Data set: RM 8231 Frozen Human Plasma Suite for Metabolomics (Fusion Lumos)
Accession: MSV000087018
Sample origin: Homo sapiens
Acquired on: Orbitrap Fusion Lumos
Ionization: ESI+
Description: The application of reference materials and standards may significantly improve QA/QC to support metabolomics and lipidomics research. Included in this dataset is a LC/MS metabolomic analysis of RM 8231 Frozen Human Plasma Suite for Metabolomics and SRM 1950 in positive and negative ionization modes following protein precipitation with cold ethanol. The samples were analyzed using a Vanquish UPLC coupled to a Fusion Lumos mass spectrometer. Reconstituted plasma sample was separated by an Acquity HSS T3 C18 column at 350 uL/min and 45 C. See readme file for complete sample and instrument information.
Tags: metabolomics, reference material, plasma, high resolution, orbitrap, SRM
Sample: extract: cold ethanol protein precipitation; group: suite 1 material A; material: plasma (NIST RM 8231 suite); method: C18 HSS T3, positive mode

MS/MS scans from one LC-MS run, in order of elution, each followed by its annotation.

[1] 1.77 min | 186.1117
56.9643 18
67.0537 15 C5H7+ (C4H9NO3 lost)
72.0801 15 C4H10N+ (C5H6O3 lost)
84.0437 24 C4H6NO+ (C5H10O2 lost)
84.9590 15
95.0484 17 C6H7O+ (C3H9NO2 lost)
126.0541 17 C6H8NO2+ (C3H8O lost)
126.0905 41 C7H12NO+ (C2H4O2 lost)
168.1011 26 C9H14NO2+ (H2O lost)
186.1117 100 C9H16NO3+ precursor
Composition C9H16NO3+; not identified further.

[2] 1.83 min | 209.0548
82.0280 30 C4H4NO+ (C5H5NO3 lost)
92.0487 22 C6H6N+ (C3H3NO4 lost)
100.0385 57 C4H6NO2+ (C5H3NO2 lost)
120.0435 23 C7H6NO+ (C2H3NO3 lost)
125.0336 100 C5H5N2O2+ (C4H4O2 lost)
148.0384 25 C8H6NO2+ (CH3NO2 lost)
163.0492 59 C8H7N2O2+ (CH2O2 lost)
167.0442 36 C7H7N2O3+ (C2H2O lost)
191.0441 56 C9H7N2O3+ (H2O lost)
209.0547 22 C9H9N2O4+ precursor
Composition C9H9N2O4+; not identified further.

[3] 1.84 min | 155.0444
56.0490 51 C3H6N+ (C3HNO3 lost)
56.9643 27
68.0489 87 C4H6N+ (C2HNO3 lost)
69.0329 19 C4H5O+ (C2H2N2O2 lost)
82.0281 12 C4H4NO+ (C2H3NO2 lost)
84.0437 100 C4H6NO+ (C2HNO2 lost)
110.0229 18 C5H4NO2+ (CH3NO lost)
112.0386 32 C5H6NO2+ (HNCO lost)
127.0494 10 C5H7N2O2+ (CO lost)
155.0444 76 C6H7N2O3+ precursor
Composition C6H7N2O3+; not identified further.

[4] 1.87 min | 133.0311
53.0382 11 C4H5+ (CH4O2S lost)
57.0331 8 C3H5O+ (C2H4OS lost)
58.9945 17 C2H3S+ (C3H6O2 lost)
61.0101 100 C2H5S+ (C3H4O2 lost)
72.0023 9
77.0049 5 C2H5OS+ (C3H4O lost)
85.0100 9 C4H5S+ (CH4O2 lost)
85.0277 8 C4H5O2+ (CH4S lost)
87.0256 85 C4H7S+ (CH2O2 lost)
133.0310 13 C5H9O2S+ precursor
C5H9O2S+; most likely C5H8O2S as [M+H]+. No structure assigned. Likely class: Lactones.
Possible structures for C5H8O2S [M+H]+ (probability): 3-methylsulfanyloxolan-2-one, CSC1CCOC1=O (0.42); something else (0.58)

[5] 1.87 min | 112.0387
56.0490 10 C3H6N+ (C2O2 lost)
56.9643 6
67.0411 7
67.0537 4
68.0251 5
68.0489 6 C4H6N+ (CO2 lost)
70.0645 5
84.0800 7
95.0358 86 C5H5NO+•
112.0385 100 C5H6NO2+ precursor
Composition C5H6NO2+; not identified further.
Possible structures for C5H5NO2 [M+H]+ (probability): 1-oxidopyridin-1-ium-3-ol, [O-][n+]1cccc(O)c1 (0.15); N-pyran-4-ylidenehydroxylamine, ON=c1ccocc1 (0.09); [O-][n+]1ccc(O)cc1 (in silico) (0.08); something else (0.68)
